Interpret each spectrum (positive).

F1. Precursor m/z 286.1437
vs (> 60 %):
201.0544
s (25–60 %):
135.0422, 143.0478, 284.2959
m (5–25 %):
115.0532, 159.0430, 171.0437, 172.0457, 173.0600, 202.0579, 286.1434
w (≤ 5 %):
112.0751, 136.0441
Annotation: C17H19NO3, seen as [M+H]+. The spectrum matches Piperine, O=C(C=CC=Cc1ccc2c(c1)OCO2)N1CCCCC1 (MSI level 2). It comes off at 8.8 min.
Peak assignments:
  112.0751 C6H10NO+ (*C(=O)N1CCCCC1)
  115.0532 C9H7+ loss of C8H13NO3
  143.0478 C10H7O+ loss of C7H13NO2
  159.0430 C10H7O2+ loss of C7H13NO
  171.0437 C11H7O2+ loss of C6H13NO
  173.0600 C11H9O2+ (*C=CC=Cc1ccc2c(c1)OCO2)
  201.0544 C12H9O3+ (*C(=O)C=CC=Cc1ccc2c(c1)OCO2)
  286.1434 precursor

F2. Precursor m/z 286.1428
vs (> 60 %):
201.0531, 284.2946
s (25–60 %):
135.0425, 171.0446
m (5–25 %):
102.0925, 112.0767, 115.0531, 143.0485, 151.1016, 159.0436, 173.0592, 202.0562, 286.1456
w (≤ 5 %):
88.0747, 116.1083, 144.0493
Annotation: Unassigned. It comes off at 9.0 min.

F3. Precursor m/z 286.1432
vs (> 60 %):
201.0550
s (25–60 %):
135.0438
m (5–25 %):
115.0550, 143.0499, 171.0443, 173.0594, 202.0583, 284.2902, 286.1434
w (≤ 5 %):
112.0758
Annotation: [M+H]+, C17H19NO3, O=C(C=CC=Cc1ccc2c(c1)OCO2)N1CCCCC1, Piperine [level 2]. It comes off at 9.1 min.
Peak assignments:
  112.0758 C6H10NO+ (*C(=O)N1CCCCC1)
  135.0438 C8H7O2+ loss of C9H13NO
  171.0443 C11H7O2+ loss of C6H13NO
  173.0594 C11H9O2+ (*C=CC=Cc1ccc2c(c1)OCO2)
  201.0550 C12H9O3+ (*C(=O)C=CC=Cc1ccc2c(c1)OCO2)
  286.1434 precursor

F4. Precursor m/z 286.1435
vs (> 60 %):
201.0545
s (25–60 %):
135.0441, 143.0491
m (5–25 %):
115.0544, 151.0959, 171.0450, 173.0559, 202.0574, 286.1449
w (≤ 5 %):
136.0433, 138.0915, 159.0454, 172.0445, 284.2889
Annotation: Putatively Piperine (C17H19NO3, [M+H]+): O=C(C=CC=Cc1ccc2c(c1)OCO2)N1CCCCC1. It comes off at 9.1 min.
Peak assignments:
  115.0544 C9H7+ loss of C8H13NO3
  135.0441 C8H7O2+ loss of C9H13NO
  143.0491 C10H7O+ loss of C7H13NO2
  201.0545 C12H9O3+ (*C(=O)C=CC=Cc1ccc2c(c1)OCO2)
  286.1449 precursor

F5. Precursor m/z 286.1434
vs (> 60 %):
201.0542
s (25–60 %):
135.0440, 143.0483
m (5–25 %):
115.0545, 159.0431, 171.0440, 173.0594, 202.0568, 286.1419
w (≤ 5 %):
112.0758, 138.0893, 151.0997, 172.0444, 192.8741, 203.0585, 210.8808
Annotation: Neutral formula C17H19NO3 ([M+H]+); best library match Piperine, SMILES c1cc(C=CC=CC(=O)N2CCCCC2)cc2c1OCO2. It comes off at 9.6 min.
Peak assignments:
  112.0758 C6H10NO+ (*C(=O)N1CCCCC1)
  115.0545 C9H7+ loss of C8H13NO3
  135.0440 C8H7O2+ loss of C9H13NO
  143.0483 C10H7O+ loss of C7H13NO2
  159.0431 C10H7O2+ loss of C7H13NO
  171.0440 C11H7O2+ loss of C6H13NO
  173.0594 C11H9O2+ (*C=CC=Cc1ccc2c(c1)OCO2)
  201.0542 C12H9O3+ (*C(=O)C=CC=Cc1ccc2c(c1)OCO2)
  286.1419 precursor

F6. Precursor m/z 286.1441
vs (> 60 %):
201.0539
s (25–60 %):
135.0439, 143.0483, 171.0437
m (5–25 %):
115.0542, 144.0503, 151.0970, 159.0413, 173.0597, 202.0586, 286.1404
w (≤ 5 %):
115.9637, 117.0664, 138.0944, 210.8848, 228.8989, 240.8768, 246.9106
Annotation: C17H19NO3, seen as [M+H]+. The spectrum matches Piperine, O=C(C=CC=Cc1ccc2c(c1)OCO2)N1CCCCC1 (MSI level 2). It comes off at 9.6 min.
Peak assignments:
  115.0542 C9H7+ loss of C8H13NO3
  135.0439 C8H7O2+ loss of C9H13NO
  143.0483 C10H7O+ loss of C7H13NO2
  171.0437 C11H7O2+ loss of C6H13NO
  173.0597 C11H9O2+ (*C=CC=Cc1ccc2c(c1)OCO2)
  201.0539 C12H9O3+ (*C(=O)C=CC=Cc1ccc2c(c1)OCO2)
  286.1404 precursor

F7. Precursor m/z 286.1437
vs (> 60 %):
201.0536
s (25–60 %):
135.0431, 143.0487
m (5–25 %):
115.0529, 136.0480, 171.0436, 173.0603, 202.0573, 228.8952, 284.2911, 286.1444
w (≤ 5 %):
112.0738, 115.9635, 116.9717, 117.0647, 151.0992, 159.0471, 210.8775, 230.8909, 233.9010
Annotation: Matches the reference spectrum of Piperine. Formula C17H19NO3, ion [M+H]+, structure O=C(C=CC=Cc1ccc2c(c1)OCO2)N1CCCCC1. It comes off at 9.8 min.
Peak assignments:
  115.0529 C9H7+ loss of C8H13NO3
  135.0431 C8H7O2+ loss of C9H13NO
  143.0487 C10H7O+ loss of C7H13NO2
  171.0436 C11H7O2+ loss of C6H13NO
  201.0536 C12H9O3+ (*C(=O)C=CC=Cc1ccc2c(c1)OCO2)
  286.1444 precursor

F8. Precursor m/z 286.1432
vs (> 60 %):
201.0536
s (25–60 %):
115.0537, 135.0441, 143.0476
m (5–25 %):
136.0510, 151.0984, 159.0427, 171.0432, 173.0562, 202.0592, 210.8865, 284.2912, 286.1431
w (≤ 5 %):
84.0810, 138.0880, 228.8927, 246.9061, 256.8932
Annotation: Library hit: Piperine; C17H19NO3; [M+H]+; O=C(C=CC=Cc1ccc2c(c1)OCO2)N1CCCCC1. It comes off at 9.8 min.
Peak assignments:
  84.0810 C5H10N+ tetrahydropyridinium (piperidine type)
  115.0537 C9H7+ loss of C8H13NO3
  135.0441 C8H7O2+ loss of C9H13NO
  159.0427 C10H7O2+ loss of C7H13NO
  171.0432 C11H7O2+ loss of C6H13NO
  201.0536 C12H9O3+ (*C(=O)C=CC=Cc1ccc2c(c1)OCO2)
  286.1431 precursor

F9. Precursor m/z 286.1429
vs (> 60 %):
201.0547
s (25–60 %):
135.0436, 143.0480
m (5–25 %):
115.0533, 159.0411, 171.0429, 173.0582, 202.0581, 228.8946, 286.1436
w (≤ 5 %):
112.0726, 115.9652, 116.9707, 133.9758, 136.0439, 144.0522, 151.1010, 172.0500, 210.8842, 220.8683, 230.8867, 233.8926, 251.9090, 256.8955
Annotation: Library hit: Piperine; C17H19NO3; [M+H]+; O=C(C=CC=Cc1ccc2c(c1)OCO2)N1CCCCC1. It comes off at 10.1 min.
Peak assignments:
  115.0533 C9H7+ loss of C8H13NO3
  135.0436 C8H7O2+ loss of C9H13NO
  143.0480 C10H7O+ loss of C7H13NO2
  171.0429 C11H7O2+ loss of C6H13NO
  201.0547 C12H9O3+ (*C(=O)C=CC=Cc1ccc2c(c1)OCO2)
  286.1436 precursor

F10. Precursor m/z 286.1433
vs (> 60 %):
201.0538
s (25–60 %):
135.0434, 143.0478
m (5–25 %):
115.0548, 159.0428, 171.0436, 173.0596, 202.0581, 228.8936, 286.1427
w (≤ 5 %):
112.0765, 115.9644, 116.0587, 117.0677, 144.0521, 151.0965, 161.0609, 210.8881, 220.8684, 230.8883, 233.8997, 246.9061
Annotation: C17H19NO3, seen as [M+H]+. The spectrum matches Piperine, O=C(C=CC=Cc1ccc2c(c1)OCO2)N1CCCCC1 (MSI level 2). It comes off at 10.2 min.
Peak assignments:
  115.0548 C9H7+ loss of C8H13NO3
  135.0434 C8H7O2+ loss of C9H13NO
  143.0478 C10H7O+ loss of C7H13NO2
  159.0428 C10H7O2+ loss of C7H13NO
  171.0436 C11H7O2+ loss of C6H13NO
  173.0596 C11H9O2+ (*C=CC=Cc1ccc2c(c1)OCO2)
  201.0538 C12H9O3+ (*C(=O)C=CC=Cc1ccc2c(c1)OCO2)
  286.1427 precursor

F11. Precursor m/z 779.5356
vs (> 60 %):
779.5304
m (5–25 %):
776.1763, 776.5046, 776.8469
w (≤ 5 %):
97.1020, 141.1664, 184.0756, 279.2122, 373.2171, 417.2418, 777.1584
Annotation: Unassigned. It comes off at 10.3 min.

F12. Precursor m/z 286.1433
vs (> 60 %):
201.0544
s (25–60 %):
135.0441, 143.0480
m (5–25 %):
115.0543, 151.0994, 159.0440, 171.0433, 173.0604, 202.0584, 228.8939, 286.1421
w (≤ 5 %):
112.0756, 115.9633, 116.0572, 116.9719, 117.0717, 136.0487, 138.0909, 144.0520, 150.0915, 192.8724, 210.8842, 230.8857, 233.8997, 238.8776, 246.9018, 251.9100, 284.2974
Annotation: C17H19NO3, [M+H]+: Piperine or an isomer (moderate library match). O=C(C=CC=Cc1ccc2c(c1)OCO2)N1CCCCC1. It comes off at 10.7 min.
Peak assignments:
  112.0756 C6H10NO+ loss of C11H10O2
  115.0543 C9H7+ loss of C8H13NO3
  135.0441 C8H7O2+ loss of C9H13NO
  143.0480 C10H7O+ loss of C7H13NO2
  150.0915 C9H12NO+ loss of C8H8O2
  159.0440 C10H7O2+ loss of C7H13NO
  171.0433 C11H7O2+ loss of C6H13NO
  201.0544 C12H9O3+ loss of C5H11N
  286.1421 precursor

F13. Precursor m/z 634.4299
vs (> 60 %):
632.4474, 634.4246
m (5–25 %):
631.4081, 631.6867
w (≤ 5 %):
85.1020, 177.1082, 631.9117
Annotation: Unknown. It comes off at 10.9 min.

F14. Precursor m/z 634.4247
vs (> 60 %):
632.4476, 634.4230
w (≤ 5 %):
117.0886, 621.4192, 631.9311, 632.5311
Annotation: No annotation. It comes off at 11.0 min.

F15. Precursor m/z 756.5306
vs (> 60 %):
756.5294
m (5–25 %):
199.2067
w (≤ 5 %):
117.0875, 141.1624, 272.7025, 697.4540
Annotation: Not annotated. It comes off at 11.1 min.

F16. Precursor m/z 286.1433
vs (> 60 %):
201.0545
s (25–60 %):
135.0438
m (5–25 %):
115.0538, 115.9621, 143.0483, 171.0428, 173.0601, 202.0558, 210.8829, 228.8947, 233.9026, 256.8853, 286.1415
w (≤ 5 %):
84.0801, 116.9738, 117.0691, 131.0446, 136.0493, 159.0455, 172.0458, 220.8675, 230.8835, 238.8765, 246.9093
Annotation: Level 3: C17H19NO3 | [M+H]+ | Piperine or isomer | N1(C(=O)C=CC=Cc2ccc3c(c2)OCO3)CCCCC1. It comes off at 11.2 min.
Peak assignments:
  115.0538 C9H7+ loss of C8H13NO3
  117.0691 C9H9+ loss of C8H11NO3
  135.0438 C8H7O2+ loss of C9H13NO
  143.0483 C10H7O+ loss of C7H13NO2
  171.0428 C11H7O2+ loss of C6H13NO
  173.0601 C11H9O2+ loss of C6H11NO
  201.0545 C12H9O3+ loss of C5H11N
  286.1415 precursor

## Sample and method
Source given for the study: food metagenome
Mass spectrometer: maXis
Preparation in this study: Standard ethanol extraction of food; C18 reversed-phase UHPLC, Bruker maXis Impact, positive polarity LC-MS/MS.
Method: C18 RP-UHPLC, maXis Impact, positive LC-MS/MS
Extract: ethanol
Title: GFOP - Food - Plate13 complex
Repository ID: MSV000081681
